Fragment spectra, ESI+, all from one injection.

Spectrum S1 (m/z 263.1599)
strong (>30%): 154.0863 [C8H12NO2+] 172.0968 [C8H14NO3+] 263.1599 [C11H23N2O5+ precursor]
medium (5-30%): 87.0442 [C4H7O2+] 246.1335 [C11H20NO5+]
weak (<5%): 72.0448 84.9598 118.0860 155.0898 170.0815 171.1129 173.1003 216.9796 217.0016 234.9892 235.0127 245.1492
Annotation: C11H23N2O5+; most likely C11H22N2O5 as [M+H]+. No structure assigned. Retention time: 0.4 min.

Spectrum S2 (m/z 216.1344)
strong (>30%): 72.0447 [C3H6NO+] 199.1077 [C9H15N2O3+]
medium (5-30%): 84.9597 89.0708 [C3H9N2O+] 99.0441 [C5H7O2+] 100.0755 [C5H10NO+] 111.0441 [C6H7O2+] 113.9637 128.0707 [C6H10NO2+] 128.9509 131.9741 146.9613 151.9373 153.0658 [C7H9N2O2+] 154.0862 [C8H12NO2+] 171.1127 [C8H15N2O2+] 174.9915 185.0421 193.0020
weak (<5%): 71.0607 [C3H7N2+] 155.0701 [C8H11O3+] 170.0811 [C8H12NO3+]
Annotation: C9H18N3O3+; most likely C9H17N3O3 as [M+H]+. No structure assigned. Retention time: 0.4 min.

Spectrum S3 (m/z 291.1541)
strong (>30%): 145.0973 [C6H13N2O2+] 146.0810 [C6H12NO3+] 154.0863 [C8H12NO2+] 172.0969 [C8H14NO3+] 267.8806 273.1440 [C12H21N2O5+]
medium (5-30%): 84.9599 89.0600 [C4H9O2+] 101.0895 108.9128 161.0597 [C10H9O2+] 186.1136 [C9H16NO3+] 192.9105 210.9228 245.1497 [C11H21N2O4+] 248.8995 255.1343 [C12H19N2O4+] 263.1601 [C11H23N2O5+] 268.8899 285.8933 291.1565 [C12H23N2O6+ precursor]
weak (<5%): 128.0709 [C6H10NO2+]
Annotation: Ion formula C12H23N2O6+; adduct and structure open. Retention time: 0.5 min.

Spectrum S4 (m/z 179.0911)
strong (>30%): 59.0496 [C3H7O+] 73.0287 [C3H5O2+] 117.0546 [C5H9O3+]
medium (5-30%): 85.0285 [C4H5O2+] 87.0441 [C4H7O2+] 89.0597 [C4H9O2+] 119.0494 155.9745
weak (<5%): 56.9653 103.0389 105.0336 107.0703 113.9636 118.0581 119.0705 127.0390 [C6H7O3+] 128.9509 131.9743 132.9591 132.9693 137.9643 141.9593
Annotation: C7H15O5+; most likely C7H14O5 as [M+H]+. No structure assigned. Retention time: 0.6 min.
Ranked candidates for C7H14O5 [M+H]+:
2-(2-hydroxyethoxy)ethyl 2-methoxyacetate, COCC(=O)OCCOCCO, p=7%
methyl 2-[2-(2-hydroxyethoxy)ethoxy]acetate, COC(=O)COCCOCCO, p=6%
other, p=87%

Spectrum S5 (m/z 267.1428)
strong (>30%): 73.0286 [C3H5O2+] 89.0597 [C4H9O2+] 117.0546 [C5H9O3+]
medium (5-30%): 59.0495 [C3H7O+] 87.0439 [C4H7O2+] 133.0859
weak (<5%): 90.0630 103.0389 [C4H7O3+] 107.0699 118.0582 121.0859 131.0700 161.0809 [C7H13O4+] 177.1128 [C8H17O4+] 195.1231 216.8911 234.9017 239.1490 244.8862 256.9414
Annotation: Level 3: related to the [M+H]+ ion of 2,5,8,11,14-Pentaoxahexadecan-16-ol, COCCOCCOCCOCCOCCO, with +O -H2 (+13.9793 Da). So [M+H]+ of C11H22O7. Treat the relationship as a lead only. Retention time: 1.7 min.

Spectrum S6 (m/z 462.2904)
strong (>30%): 89.0597 [C4H9O2+] 133.0858
medium (5-30%): 87.0441 [C4H7O2+] 90.0630 91.0637 134.0892 135.0903 177.1122 [C8H17O4+]
weak (<5%): 73.0650 88.0474 107.0703 131.0703 136.0935 178.1155 179.1168 447.3468 448.3494
Annotation: C19H44NO11+; most likely C19H40O11 as [M+NH4]+. No structure assigned. Retention time: 1.9 min.
Ranked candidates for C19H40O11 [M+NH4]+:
COC(O)COCCOCCOCCOCCOCCOCCOCCOCCO, p=41%
OCCOCCOCCOCCOCCOCCOCCOCCOCCOCO, p=14%
other, p=45%

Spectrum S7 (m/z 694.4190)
strong (>30%): 87.0441 [C4H7O2+] 89.0597 [C4H9O2+]
medium (5-30%): 133.0859 177.1123 [C8H17O4+]
weak (<5%): 73.0651 88.0473 103.0391 107.0700 117.0908 131.0701 [C6H11O3+] 173.0811 175.0964 219.1228 447.3471
Annotation: C30H64NO16+; most likely C30H60O16 as [M+NH4]+. No structure assigned. Retention time: 2.5 min.
Ranked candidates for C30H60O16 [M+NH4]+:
CC(=O)OCCOCCOCCOCCOCCOCCOCCOCCOCCOCCOCCOCCOCCOCCO (in silico), p=18%
other, p=82%

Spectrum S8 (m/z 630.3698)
strong (>30%): 89.0597 [C4H9O2+] 133.0859
medium (5-30%): 87.0441 [C4H7O2+] 177.1121 [C8H17O4+] 459.2795 [C20H43O11+]
weak (<5%): 73.0286 73.0650 107.0701 117.0910 131.0703 [C6H11O3+] 134.0891 175.0963 199.0967 221.1389 447.3494
Annotation: Ion formula C26H57NNaO14+; adduct and structure open. This ion alone may not settle the call. Retention time: 2.8 min.

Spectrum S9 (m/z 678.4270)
strong (>30%): 89.0597 [C4H9O2+] 115.0753 [C6H11O2+]
medium (5-30%): 87.0441 [C4H7O2+] 133.0859
weak (<5%): 71.0495 73.0286 116.0788 159.1019 177.1120
Annotation: C30H64NO15+; most likely C30H60O15 as [M+NH4]+. No structure assigned. Retention time: 2.8 min.
Ranked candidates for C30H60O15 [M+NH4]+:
CCCC(=O)OCCOCCOCCOCCOCCOCCOCCOCCOCCOCCOCCOCCOCCO (in silico), p=14%
C=COCCOCCOCCOCCOCCOCCOCCOCCOCCOCCOCCOCCOCCOCCO, p=11%
CC(C)C(=O)OCCOCCOCCOCCOCCOCCOCCOCCOCCOCCOCCOCCOCCO (in silico), p=4%
other, p=71%

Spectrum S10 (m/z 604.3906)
strong (>30%): 129.0909 [C7H13O2+]
medium (5-30%): 89.0597 [C4H9O2+] 133.0858
weak (<5%): 57.0703 73.0287 85.0650 87.0440 130.0944 173.1171 177.1120
Annotation: C27H58NO13+; most likely C27H54O13 as [M+NH4]+. No structure assigned. Retention time: 3.0 min.
Ranked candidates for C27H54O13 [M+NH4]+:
CCC(C)C(=O)OCCOCCOCCOCCOCCOCCOCCOCCOCCOCCOCCO, p=23%
CC(C)CC(=O)OCCOCCOCCOCCOCCOCCOCCOCCOCCOCCOCCO (in silico), p=6%
CCCCC(=O)OCCOCCOCCOCCOCCOCCOCCOCCOCCOCCOCCO (in silico), p=5%
other, p=66%

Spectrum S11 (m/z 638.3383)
strong (>30%): 89.0598 [C4H9O2+] 207.0652 [C11H11O4+]
medium (5-30%): 133.0861 163.0390 [C9H7O3+]
weak (<5%): 87.0439 128.8384 142.0770 177.1124 208.0683 251.0909 350.6842 550.3334
Annotation: C29H52NO14+; most likely C29H48O14 as [M+NH4]+. No structure assigned. Class: Benzene and substituted derivatives. Retention time: 3.0 min.
Ranked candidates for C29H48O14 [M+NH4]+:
COC(=O)c1ccccc1C(=O)OCCOCCOCCOCCOCCOCCOCCOCCOCCOCCO (in silico), p=9%
O=C(Cc1ccc(O)cc1)C(=O)OCCOCCOCCOCCOCCOCCOCCOCCOCCOCCO (in silico), p=4%
other, p=87%

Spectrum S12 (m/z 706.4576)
strong (>30%): 143.1067 [C8H15O2+]
medium (5-30%): 89.0598 [C4H9O2+] 133.0858 144.1099
weak (<5%): 71.0857 73.9705 80.9479 87.0442 126.8570 177.1123 187.1323
Annotation: C32H68NO15+; most likely C32H64O15 as [M+NH4]+. No structure assigned. Retention time: 3.3 min.
Ranked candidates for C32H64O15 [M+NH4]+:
CCCCCC(=O)OCCOCCOCCOCCOCCOCCOCCOCCOCCOCCOCCOCCOCCO (in silico), p=18%
other, p=82%

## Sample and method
Source given for the study: environmental samples
Mass spectrometer: Q Exactive
Preparation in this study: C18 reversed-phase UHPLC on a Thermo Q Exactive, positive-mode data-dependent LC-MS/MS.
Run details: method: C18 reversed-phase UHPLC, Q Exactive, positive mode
Project: EMP 500 Metabolomics
